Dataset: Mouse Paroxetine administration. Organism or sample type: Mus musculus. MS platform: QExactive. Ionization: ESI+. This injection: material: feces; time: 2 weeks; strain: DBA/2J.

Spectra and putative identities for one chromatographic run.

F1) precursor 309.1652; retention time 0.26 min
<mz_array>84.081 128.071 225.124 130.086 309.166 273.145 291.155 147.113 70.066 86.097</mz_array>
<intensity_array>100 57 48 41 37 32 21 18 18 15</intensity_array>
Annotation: Level 3: C12H24N2O7 | [M+H]+ | fructosyl-lysine or isomer | NC(CCCCNCC(=O)C(O)C(O)C(O)CO)C(=O)O.
Peaks: 84.081 C5H10N+ | 86.097 C5H12N+ | 128.071 C6H10NO2+ | 130.086 C6H12NO2+ | 147.113 C6H15N2O2+ | 225.124 C11H17N2O3+ loss of CH8O4 | 273.145 C12H21N2O5+ loss of 2 H2O | 291.155 C12H23N2O6+ loss of H2O | 309.166 C12H25N2O7+ precursor

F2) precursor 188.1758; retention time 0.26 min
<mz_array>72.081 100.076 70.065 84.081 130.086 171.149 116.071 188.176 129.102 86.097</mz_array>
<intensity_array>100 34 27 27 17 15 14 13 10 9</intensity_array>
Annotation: Putatively N1-Acetylspermidine (C9H21N3O, [M+H]+): CC(=O)NCCCNCCCCN Isomers are not excluded.
Peaks: 70.065 C4H8N+ | 72.081 C4H10N+ from *CCCCN | 84.081 C5H10N+ | 86.097 C5H12N+ | 100.076 C5H10NO+ from *CCCNC(C)=O | 171.149 C9H19N2O+ loss of NH3 | 188.176 C9H22N3O+ precursor

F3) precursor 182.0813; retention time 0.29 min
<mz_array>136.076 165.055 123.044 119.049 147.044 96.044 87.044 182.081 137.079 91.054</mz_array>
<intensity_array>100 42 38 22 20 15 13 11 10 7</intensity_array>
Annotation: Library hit: Tyrosine; C9H11NO3; [M+H]+; NC(Cc1ccc(O)cc1)C(=O)O. Stereochemistry is not determined.
Peaks: 91.054 C7H7+ loss of C2H5NO3 | 119.049 C8H7O+ loss of CH5NO2 | 123.044 C7H7O2+ loss of C2H5NO | 136.076 C8H10NO+ loss of CH2O2 | 147.044 C9H7O2+ loss of H2O + NH3 | 165.055 C9H9O3+ loss of NH3 | 182.081 C9H12NO3+ precursor

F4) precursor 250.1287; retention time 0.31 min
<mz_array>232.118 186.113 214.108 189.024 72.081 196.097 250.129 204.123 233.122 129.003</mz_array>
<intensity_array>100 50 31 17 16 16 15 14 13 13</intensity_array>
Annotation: C10H20NO6+; most likely C10H19NO6 as [M+H]+. No structure assigned. (p = 0.95).
Peaks: 72.081 C4H10N+ | 186.113 C9H16NO3+ loss of CH2O2 + H2O | 196.097 C10H14NO3+ loss of 3 H2O | 204.123 C9H18NO4+ loss of CH2O2 | 214.108 C10H16NO4+ loss of 2 H2O | 232.118 C10H18NO5+ loss of H2O | 250.129 C10H20NO6+ precursor
Possible structures for C10H19NO6 [M+H]+ (probability): 0.14 CC(C)C(NCC1(O)OCC(O)C1O)C(=O)O (in silico) | 0.13 CC(C)C(NCC(=O)C(O)C(O)CO)C(=O)O | 0.04 O=C(O)CCCCNCC1(O)OCC(O)C1O | 0.69 not listed

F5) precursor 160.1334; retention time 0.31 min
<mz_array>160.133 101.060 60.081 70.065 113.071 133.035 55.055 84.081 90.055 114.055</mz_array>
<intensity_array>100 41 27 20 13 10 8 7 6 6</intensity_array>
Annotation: Ion formula C8H18NO2+; adduct and structure open. (p = 1.00).
Peaks: 55.055 C4H7+ | 60.081 C3H10N+ | 70.065 C4H8N+ loss of C4H10O2 | 84.081 C5H10N+ loss of C3H8O2 | 90.055 C3H8NO2+ loss of C5H10 | 101.060 C5H9O2+ loss of C3H9N | 160.133 C8H18NO2+ precursor

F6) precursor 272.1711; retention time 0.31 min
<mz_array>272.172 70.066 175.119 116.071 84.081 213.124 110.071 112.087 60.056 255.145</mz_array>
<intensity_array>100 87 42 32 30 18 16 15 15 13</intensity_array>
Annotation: Tentative: Prolylarginine (C11H21N5O3, [M+H]+), N=C(N)NCCCC(NC(=O)C1CCCN1)C(=O)O, or a close isomer.
Peaks: 70.066 C4H8N+ | 84.081 C5H10N+ | 110.071 C5H8N3+ | 112.087 C5H10N3+ | 116.071 C5H10NO2+ | 175.119 C6H15N4O2+ loss of C5H7NO | 213.124 C10H17N2O3+ loss of CH5N3 | 255.145 C11H19N4O3+ loss of NH3 | 272.172 C11H22N5O3+ precursor

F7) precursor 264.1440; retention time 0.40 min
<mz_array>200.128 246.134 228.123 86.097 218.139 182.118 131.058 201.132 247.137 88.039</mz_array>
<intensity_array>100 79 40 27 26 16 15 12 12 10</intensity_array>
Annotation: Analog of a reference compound (CC(C)CC(NC(C=O)C(O)C(O)C(O)CO)C(=O)O); mass difference -30.0106, -CH2O. Ion C11H22NO6+, neutral C11H21NO6. Treat the relationship as a lead only.
Peaks: 86.097 C5H12N+ | 88.039 C3H6NO2+ | 182.118 C10H16NO2+ loss of CH6O4 | 200.128 C10H18NO3+ loss of CH2O2 + H2O | 218.139 C10H20NO4+ loss of CH2O2 | 228.123 C11H18NO4+ loss of 2 H2O | 246.134 C11H20NO5+ loss of H2O

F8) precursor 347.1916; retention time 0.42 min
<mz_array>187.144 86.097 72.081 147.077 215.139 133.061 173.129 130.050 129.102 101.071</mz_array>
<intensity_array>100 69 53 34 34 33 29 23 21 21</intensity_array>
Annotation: C14H27N4O6+; most likely C14H26N4O6 as [M+H]+. No structure assigned. (p = 0.98).
Peaks: 72.081 C4H10N+ | 86.097 C5H12N+ | 101.071 C4H9N2O+ | 130.050 C5H8NO3+ | 133.061 C4H9N2O3+ | 147.077 C5H11N2O3+ | 173.129 C8H17N2O2+ | 187.144 C9H19N2O2+ | 215.139 C10H19N2O3+

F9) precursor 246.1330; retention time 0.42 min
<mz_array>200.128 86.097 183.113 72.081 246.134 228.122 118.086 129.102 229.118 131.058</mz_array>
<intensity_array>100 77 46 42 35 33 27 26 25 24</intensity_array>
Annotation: Ion formula C11H20NO5+; adduct and structure open. Class: Carboxylic acids and derivatives. (p = 0.95).
Peaks: 72.081 C4H10N+ | 86.097 C5H12N+ | 118.086 C5H12NO2+ | 200.128 C10H18NO3+ loss of CH2O2 | 246.134 C11H20NO5+ precursor

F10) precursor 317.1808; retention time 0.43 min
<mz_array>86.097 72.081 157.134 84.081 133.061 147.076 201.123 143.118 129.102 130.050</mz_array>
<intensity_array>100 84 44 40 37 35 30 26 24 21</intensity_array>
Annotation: C13H25N4O5+; most likely C13H24N4O5 as [M+H]+. No structure assigned. (p = 0.98).
Peaks: 72.081 C4H10N+ | 84.081 C5H10N+ | 86.097 C5H12N+ | 130.050 C5H8NO3+ | 133.061 C4H9N2O3+ | 143.118 C7H15N2O+ | 147.076 C5H11N2O3+ | 157.134 C8H17N2O+ | 201.123 C9H17N2O3+

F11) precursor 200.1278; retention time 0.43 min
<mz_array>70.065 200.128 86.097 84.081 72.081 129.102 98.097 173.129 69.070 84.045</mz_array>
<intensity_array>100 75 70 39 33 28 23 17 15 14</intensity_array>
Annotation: Ion formula C10H18NO3+; adduct and structure open. (p = 0.98).
Peaks: 69.070 C5H9+ | 70.065 C4H8N+ | 72.081 C4H10N+ | 84.045 C4H6NO+ | 84.081 C5H10N+ | 86.097 C5H12N+ | 98.097 C6H12N+ | 200.128 C10H18NO3+ precursor

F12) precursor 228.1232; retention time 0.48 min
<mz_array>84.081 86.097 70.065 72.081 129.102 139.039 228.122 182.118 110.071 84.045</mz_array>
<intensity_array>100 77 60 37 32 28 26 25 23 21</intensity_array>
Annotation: Ion formula probably C11H18NO4+. (p = 0.59) May be an in-source fragment of F9.
Peaks: 70.065 C4H8N+ | 72.081 C4H10N+ | 84.045 C4H6NO+ | 84.081 C5H10N+ | 86.097 C5H12N+ | 139.039 C7H7O3+ loss of C4H11NO | 182.118 C10H16NO2+ loss of CH2O2 | 228.122 C11H18NO4+ precursor

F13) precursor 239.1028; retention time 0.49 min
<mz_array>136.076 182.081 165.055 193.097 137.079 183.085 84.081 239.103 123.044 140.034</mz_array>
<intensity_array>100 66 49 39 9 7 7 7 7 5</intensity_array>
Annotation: C11H14N2O4, seen as [M+H]+. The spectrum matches Gly-Tyr, C(=O)(CN)NC(Cc1ccc(O)cc1)C(=O)O (MSI level 2).
Peaks: 84.081 C5H10N+ | 123.044 C7H7O2+ | 136.076 C8H10NO+ tyrosine immonium | 140.034 C6H6NO3+ loss of C5H9NO | 165.055 C9H9O3+ from *C(Cc1ccc(O)cc1)C(=O)O | 182.081 C9H12NO3+ from *NC(Cc1ccc(O)cc1)C(=O)O | 193.097 C10H13N2O2+ loss of CH2O2 | 239.103 C11H15N2O4+ precursor

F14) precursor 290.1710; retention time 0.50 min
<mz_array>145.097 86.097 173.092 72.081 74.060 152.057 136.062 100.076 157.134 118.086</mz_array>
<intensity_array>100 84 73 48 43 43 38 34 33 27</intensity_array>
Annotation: C12H24N3O5+; most likely C12H23N3O5 as [M+H]+. No structure assigned. (p = 0.99).
Peaks: 72.081 C4H10N+ | 74.060 C3H8NO+ | 86.097 C5H12N+ | 100.076 C5H10NO+ | 118.086 C5H12NO2+ | 145.097 C6H13N2O2+ | 157.134 C8H17N2O+ | 173.092 C7H13N2O3+

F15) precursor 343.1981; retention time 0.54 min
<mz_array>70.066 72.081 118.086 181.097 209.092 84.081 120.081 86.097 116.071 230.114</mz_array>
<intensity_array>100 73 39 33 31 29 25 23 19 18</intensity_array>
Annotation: C15H27N4O5+; most likely C15H26N4O5 as [M+H]+. No structure assigned. (p = 0.98).
Peaks: 70.066 C4H8N+ | 72.081 C4H10N+ | 84.081 C5H10N+ | 86.097 C5H12N+ | 116.071 C5H10NO2+ | 118.086 C5H12NO2+ | 181.097 C9H13N2O2+ | 209.092 C10H13N2O3+ | 230.114 C9H16N3O4+

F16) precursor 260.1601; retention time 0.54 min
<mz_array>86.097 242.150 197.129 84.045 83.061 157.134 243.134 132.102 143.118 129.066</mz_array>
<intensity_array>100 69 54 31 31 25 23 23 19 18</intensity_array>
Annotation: C11H22N3O4+; most likely C11H21N3O4 as [M+H]+. No structure assigned. (p = 0.98).
Peaks: 83.061 C4H7N2+ | 84.045 C4H6NO+ | 86.097 C5H12N+ | 129.066 C5H9N2O2+ | 132.102 C6H14NO2+ | 143.118 C7H15N2O+ | 157.134 C8H17N2O+ | 197.129 C10H17N2O2+ loss of CH5NO2 | 242.150 C11H20N3O3+ loss of H2O | 243.134 C11H19N2O4+ loss of NH3
Possible structures for C11H21N3O4 [M+H]+ (probability): 0.10 Gln-Ile, CCC(C)C(NC(=O)C(N)CCC(N)=O)C(=O)O | 0.06 Gln-Leu, CC(C)CC(NC(=O)C(N)CCC(N)=O)C(=O)O | 0.84 not listed

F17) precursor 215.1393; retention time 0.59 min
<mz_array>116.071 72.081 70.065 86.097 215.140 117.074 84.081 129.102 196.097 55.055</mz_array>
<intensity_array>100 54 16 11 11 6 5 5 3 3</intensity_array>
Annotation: C10H18N2O3, seen as [M+H]+. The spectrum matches Valylproline, CC(C)C(N)C(=O)N1CCCC1C(=O)O (MSI level 2).
Peaks: 55.055 C4H7+ | 70.065 C4H8N+ pyrrolinium (proline/pyrrolidine immonium) | 72.081 C4H10N+ valine immonium | 84.081 C5H10N+ | 86.097 C5H12N+ | 116.071 C5H10NO2+ from *N1CCCC1C(=O)O | 215.140 C10H19N2O3+ precursor

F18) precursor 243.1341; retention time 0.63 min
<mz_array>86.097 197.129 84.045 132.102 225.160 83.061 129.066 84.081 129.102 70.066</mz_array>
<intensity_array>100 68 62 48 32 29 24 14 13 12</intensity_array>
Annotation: Ion formula C11H19N2O4+; adduct and structure open. Class: Carboxylic acids and derivatives. (p = 1.00).
Peaks: 70.066 C4H8N+ | 83.061 C4H7N2+ | 84.045 C4H6NO+ | 84.081 C5H10N+ | 86.097 C5H12N+ | 129.066 C5H9N2O2+ | 132.102 C6H14NO2+ | 197.129 C10H17N2O2+ loss of CH2O2

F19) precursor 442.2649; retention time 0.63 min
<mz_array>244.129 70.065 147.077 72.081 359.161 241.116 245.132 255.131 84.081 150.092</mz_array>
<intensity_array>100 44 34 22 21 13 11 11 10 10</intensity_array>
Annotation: C20H36N5O6+; most likely C20H35N5O6 as [M+H]+. No structure assigned. (p = 1.00).
Peaks: 70.065 C4H8N+ | 72.081 C4H10N+ | 84.081 C5H10N+ | 147.077 C5H11N2O3+ | 150.092 C9H12NO+ | 241.116 C6H17N4O6+ | 244.129 C10H18N3O4+ | 255.131 C7H19N4O6+
Possible structures for C20H35N5O6 [M+H]+ (probability): 0.17 CC(C)C(N)C(=O)NC(C(=O)N1CCCC1C(=O)NC(CCC(N)=O)C(=O)O)C(C)C (in silico) | 0.83 not listed

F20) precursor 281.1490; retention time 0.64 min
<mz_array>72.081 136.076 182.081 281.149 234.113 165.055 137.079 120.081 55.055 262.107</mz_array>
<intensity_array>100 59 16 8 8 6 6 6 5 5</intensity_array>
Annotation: Level 3: C14H20N2O4 | [M+H]+ | Val-Tyr or isomer | CC(C)C(N)C(=O)NC(Cc1ccc(O)cc1)C(=O)O.
Peaks: 55.055 C4H7+ | 72.081 C4H10N+ | 136.076 C8H10NO+ | 165.055 C9H9O3+ | 182.081 C9H12NO3+ loss of C5H9NO | 281.149 C14H21N2O4+ precursor

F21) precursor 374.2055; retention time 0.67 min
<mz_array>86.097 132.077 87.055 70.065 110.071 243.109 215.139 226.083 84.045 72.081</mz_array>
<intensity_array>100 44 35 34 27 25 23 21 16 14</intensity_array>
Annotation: C15H28N5O6+; most likely C15H27N5O6 as [M+H]+. No structure assigned. (p = 0.99).
Peaks: 70.065 C4H8N+ | 72.081 C4H10N+ | 84.045 C4H6NO+ | 86.097 C5H12N+ | 87.055 C3H7N2O+ | 110.071 C5H8N3+ | 132.077 C4H10N3O2+ | 215.139 C10H19N2O3+ | 226.083 C9H12N3O4+ | 243.109 C9H15N4O4+
Possible structures for C15H27N5O6 [M+H]+ (probability): 0.09 Asn-Gln-Ile, CCC(C)C(NC(=O)C(CCC(N)=O)NC(=O)C(N)CC(N)=O)C(=O)O | 0.07 Asn-Gln-Leu, CC(C)CC(NC(=O)C(CCC(N)=O)NC(=O)C(N)CC(N)=O)C(=O)O | 0.84 not listed

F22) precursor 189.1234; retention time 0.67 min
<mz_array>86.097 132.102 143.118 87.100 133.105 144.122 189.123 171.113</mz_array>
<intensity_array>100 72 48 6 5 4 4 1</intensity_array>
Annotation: C8H17N2O3+; most likely C8H16N2O3 as [M+H]+. No structure assigned. (p = 0.97).
Peaks: 86.097 C5H12N+ | 132.102 C6H14NO2+ loss of C2H3NO | 143.118 C7H15N2O+ loss of CH2O2 | 189.123 C8H17N2O3+ precursor
Possible structures for C8H16N2O3 [M+H]+ (probability): 0.15 Gly-Ile, CCC(C)C(NC(=O)CN)C(=O)O | 0.12 Gly-Leu, CC(C)CC(NC(=O)CN)C(=O)O | 0.73 not listed

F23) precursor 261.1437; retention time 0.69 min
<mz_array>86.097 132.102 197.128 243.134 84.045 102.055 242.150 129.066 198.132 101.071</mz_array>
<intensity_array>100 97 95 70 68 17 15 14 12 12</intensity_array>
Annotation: C11H21N2O5+; most likely C11H20N2O5 as [M+H]+. No structure assigned. (p = 0.99).
Peaks: 84.045 C4H6NO+ | 86.097 C5H12N+ | 101.071 C4H9N2O+ | 102.055 C4H8NO2+ | 129.066 C5H9N2O2+ | 132.102 C6H14NO2+ | 197.128 C10H17N2O2+ loss of CH2O2 + H2O | 243.134 C11H19N2O4+ loss of H2O
Possible structures for C11H20N2O5 [M+H]+ (probability): 0.43 glutamylisoleucine, CCC(C)C(NC(=O)C(N)CCC(=O)O)C(=O)O | 0.03 Glu-Leu, CC(C)CC(NC(=O)C(N)CCC(=O)O)C(=O)O | 0.03 gamma-Glu-Ile, CCC(C)C(NC(=O)CCC(N)C(=O)O)C(=O)O | 0.51 not listed

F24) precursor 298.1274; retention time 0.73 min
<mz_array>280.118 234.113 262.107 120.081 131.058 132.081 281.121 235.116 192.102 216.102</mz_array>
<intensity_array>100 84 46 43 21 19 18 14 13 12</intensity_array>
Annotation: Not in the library, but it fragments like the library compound (O=CC(NC(Cc1ccccc1)C(=O)O)C(O)C(O)C(O)CO) offset by -30.0106 = -CH2O. That gives C14H19NO6 ([M+H]+). The scaffold is a hypothesis.
Peaks: 132.081 C9H10N+ | 192.102 C11H14NO2+ | 216.102 C13H14NO2+ loss of CH6O4 | 234.113 C13H16NO3+ loss of CH2O2 + H2O | 262.107 C14H16NO4+ loss of 2 H2O | 280.118 C14H18NO5+ loss of H2O

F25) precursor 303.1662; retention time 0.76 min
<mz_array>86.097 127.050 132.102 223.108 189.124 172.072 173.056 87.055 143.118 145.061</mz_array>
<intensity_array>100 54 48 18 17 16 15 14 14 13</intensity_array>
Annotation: C12H23N4O5+; most likely C12H22N4O5 as [M+H]+. No structure assigned. (p = 1.00).
Peaks: 86.097 C5H12N+ | 87.055 C3H7N2O+ | 127.050 C5H7N2O2+ | 132.102 C6H14NO2+ | 143.118 C7H15N2O+ | 145.061 C5H9N2O3+ | 172.072 C6H10N3O3+ | 173.056 C6H9N2O4+ | 189.124 C8H17N2O3+ | 223.108 C11H15N2O3+ loss of CH8N2O2

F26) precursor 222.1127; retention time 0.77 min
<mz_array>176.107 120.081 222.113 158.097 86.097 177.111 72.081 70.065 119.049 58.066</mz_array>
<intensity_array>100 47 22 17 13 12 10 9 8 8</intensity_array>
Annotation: C12H16NO3+; most likely C12H15NO3 as [M+H]+. No structure assigned. (p = 0.98).
Peaks: 58.066 C3H8N+ | 70.065 C4H8N+ | 72.081 C4H10N+ | 86.097 C5H12N+ | 119.049 C8H7O+ | 158.097 C11H12N+ loss of CH2O2 + H2O | 176.107 C11H14NO+ loss of CH2O2 | 222.113 C12H16NO3+ precursor
Possible structures for C12H15NO3 [M+H]+ (probability): 0.08 3-phenyl-2-(propanoylamino)propanoic acid, CCC(=O)NC(Cc1ccccc1)C(=O)O | 0.04 2-(2-oxopropylamino)-3-phenylpropanoic acid, CC(=O)CNC(Cc1ccccc1)C(=O)O | 0.88 not listed

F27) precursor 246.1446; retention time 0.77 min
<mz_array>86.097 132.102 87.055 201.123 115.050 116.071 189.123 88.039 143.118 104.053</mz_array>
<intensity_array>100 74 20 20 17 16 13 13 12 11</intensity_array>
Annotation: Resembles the [M+H]+ spectrum of aspartylleucine (CC(C)CC(NC(=O)C(N)CC(=O)O)C(=O)O, m/z 247.1288); the precursor differs by +HN -O. Ion C10H20N3O4+, neutral C10H19N3O4. Suggests O replaced by NH (such as acid to amide). Treat the relationship as a lead only.
Peaks: 86.097 C5H12N+ | 87.055 C3H7N2O+ | 88.039 C3H6NO2+ | 115.050 C4H7N2O2+ | 116.071 C5H10NO2+ | 132.102 C6H14NO2+ | 143.118 C7H15N2O+ | 189.123 C8H17N2O3+ loss of C2H3NO | 201.123 C9H17N2O3+ loss of CH3NO

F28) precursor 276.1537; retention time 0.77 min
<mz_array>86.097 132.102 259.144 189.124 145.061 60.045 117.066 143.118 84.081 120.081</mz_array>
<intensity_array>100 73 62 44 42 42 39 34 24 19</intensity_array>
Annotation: C11H22N3O5+; most likely C11H21N3O5 as [M+H]+. No structure assigned. (p = 0.94).
Peaks: 60.045 C2H6NO+ | 84.081 C5H10N+ | 86.097 C5H12N+ | 117.066 C4H9N2O2+ | 132.102 C6H14NO2+ | 143.118 C7H15N2O+ | 145.061 C5H9N2O3+ | 189.124 C8H17N2O3+ loss of C3H5NO2
Possible structures for C11H21N3O5 [M+H]+ (probability): 0.28 Ser-Gly-Leu, CC(C)CC(NC(=O)CNC(=O)C(N)CO)C(=O)O | 0.09 Ser-Gly-Ile, CCC(C)C(NC(=O)CNC(=O)C(N)CO)C(=O)O | 0.63 not listed

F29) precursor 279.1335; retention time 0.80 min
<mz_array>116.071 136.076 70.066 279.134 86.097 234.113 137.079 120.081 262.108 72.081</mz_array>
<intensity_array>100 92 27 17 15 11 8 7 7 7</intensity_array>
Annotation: Level 2: tyrosyl-proline | C14H18N2O4 | [M+H]+ | NC(Cc1ccc(O)cc1)C(=O)N1CCCC1C(=O)O.
Peaks: 70.066 C4H8N+ pyrrolinium (proline/pyrrolidine immonium) | 72.081 C4H10N+ | 86.097 C5H12N+ | 116.071 C5H10NO2+ from *N1CCCC1C(=O)O | 136.076 C8H10NO+ tyrosine immonium | 234.113 C13H16NO3+ loss of CH3NO | 262.108 C14H16NO4+ loss of NH3 | 279.134 C14H19N2O4+ precursor

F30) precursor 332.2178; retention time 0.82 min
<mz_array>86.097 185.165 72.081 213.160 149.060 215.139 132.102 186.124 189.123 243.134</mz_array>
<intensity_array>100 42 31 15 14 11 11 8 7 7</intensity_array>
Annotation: C15H30N3O5+; most likely C15H29N3O5 as [M+H]+. No structure assigned. (p = 0.99).
Peaks: 72.081 C4H10N+ | 86.097 C5H12N+ | 132.102 C6H14NO2+ | 149.060 C9H9O2+ | 185.165 C10H21N2O+ | 186.124 C8H16N3O2+ | 189.123 C8H17N2O3+ | 213.160 C11H21N2O2+ | 215.139 C10H19N2O3+ | 243.134 C11H19N2O4+ loss of C4H11NO
